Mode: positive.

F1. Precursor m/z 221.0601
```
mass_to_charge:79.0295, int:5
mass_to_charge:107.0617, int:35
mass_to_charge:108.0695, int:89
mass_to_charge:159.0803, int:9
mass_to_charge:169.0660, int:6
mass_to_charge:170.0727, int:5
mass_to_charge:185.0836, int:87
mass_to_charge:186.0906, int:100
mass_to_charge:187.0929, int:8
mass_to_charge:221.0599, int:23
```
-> C10H10ClN4+; most likely C10H9ClN4 as [M+H]+. No structure assigned. (p = 0.95). Retention time: 60 s.
Annotated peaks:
221.0599 = precursor
185.0836 = C10H9N4+
170.0727 = C10H8N3+
107.0617 = C6H7N2+
79.0295 = C4H3N2+
Candidates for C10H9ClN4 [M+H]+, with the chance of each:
4-N-(6-chloropyridazin-3-yl)benzene-1,4-diamine, Nc1ccc(Nc2ccc(Cl)nn2)cc1 (29%)
4-N-(5-chloropyrimidin-2-yl)benzene-1,4-diamine, Nc1ccc(Nc2ncc(Cl)cn2)cc1 (4%)
Nc1ccc(Nc2nccc(Cl)n2)cc1 (in silico) (3%)
none of these (64%)

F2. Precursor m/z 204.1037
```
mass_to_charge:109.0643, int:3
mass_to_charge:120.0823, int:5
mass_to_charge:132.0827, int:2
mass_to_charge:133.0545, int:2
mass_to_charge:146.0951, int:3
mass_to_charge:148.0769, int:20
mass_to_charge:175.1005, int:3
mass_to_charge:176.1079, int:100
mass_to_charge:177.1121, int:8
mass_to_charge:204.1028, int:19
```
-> Ion formula probably C12H14NO2+. (p = 0.50). Retention time: 61 s.
Annotated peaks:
204.1028 = precursor
176.1079 = C11H14NO+
148.0769 = C9H10NO+
120.0823 = C8H10N+
Candidates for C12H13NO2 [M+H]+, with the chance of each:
1-ethyl-5-hydroxy-2-methylindole-3-carbaldehyde, CCn1c(C)c(C=O)c2cc(O)ccc21 (30%)
none of these (70%)

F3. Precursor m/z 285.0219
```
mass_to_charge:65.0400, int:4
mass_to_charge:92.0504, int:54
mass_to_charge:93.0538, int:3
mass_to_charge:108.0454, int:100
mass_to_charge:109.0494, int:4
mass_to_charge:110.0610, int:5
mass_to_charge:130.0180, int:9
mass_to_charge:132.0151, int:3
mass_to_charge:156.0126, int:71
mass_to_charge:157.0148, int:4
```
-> C10H9ClN4O2S, seen as [M+H]+. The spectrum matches Sulfachloropyridazine, Nc1ccc(S(=O)(=O)Nc2ccc(Cl)nn2)cc1 (MSI level 2). Retention time: 208 s.
Annotated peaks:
156.0126 = C6H6NO2S+ (*S(=O)(=O)c1ccc(N)cc1)
130.0180 = C4H5ClN3+ (*Nc1ccc(Cl)nn1)
110.0610 = C6H8NO+
108.0454 = C6H6NO+
92.0504 = C6H6N+ (*c1ccc(N)cc1)
65.0400 = C5H5+

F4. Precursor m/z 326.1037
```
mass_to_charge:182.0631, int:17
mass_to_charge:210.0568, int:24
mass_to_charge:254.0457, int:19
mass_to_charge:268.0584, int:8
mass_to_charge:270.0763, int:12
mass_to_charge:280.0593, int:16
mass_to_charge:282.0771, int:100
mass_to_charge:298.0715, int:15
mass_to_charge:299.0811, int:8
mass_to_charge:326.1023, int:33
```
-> The ion is C18H16NO5+. (p = 0.95). Retention time: 207 s.
Annotated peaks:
326.1023 = precursor
298.0715 = C16H12NO5+
282.0771 = C16H12NO4+
270.0763 = C15H12NO4+
254.0457 = C14H8NO4+
210.0568 = C13H8NO2+
182.0631 = C12H8NO+

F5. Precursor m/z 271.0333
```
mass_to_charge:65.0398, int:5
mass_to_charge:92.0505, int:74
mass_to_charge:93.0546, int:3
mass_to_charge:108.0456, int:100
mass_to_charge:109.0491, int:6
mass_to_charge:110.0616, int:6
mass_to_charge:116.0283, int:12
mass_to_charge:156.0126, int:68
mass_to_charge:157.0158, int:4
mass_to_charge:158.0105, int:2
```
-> [M+H]+ of sulfamethizole (C9H10N4O2S2); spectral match. Cc1nnc(NS(=O)(=O)c2ccc(N)cc2)s1. Retention time: 183 s.
Annotated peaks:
156.0126 = C6H6NO2S+ (*S(=O)(=O)c1ccc(N)cc1)
116.0283 = C3H6N3S+
110.0616 = C6H8NO+
108.0456 = C6H6NO+
92.0505 = C6H6N+ (*c1ccc(N)cc1)
65.0398 = C5H5+

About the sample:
Instrument: maXis
Preparation in this study: Foodomics extraction protocol for silage samples; LC-MS on a maXis QTOF instrument.
Run type: standard
Dataset: Corn silage samples 2017-2018
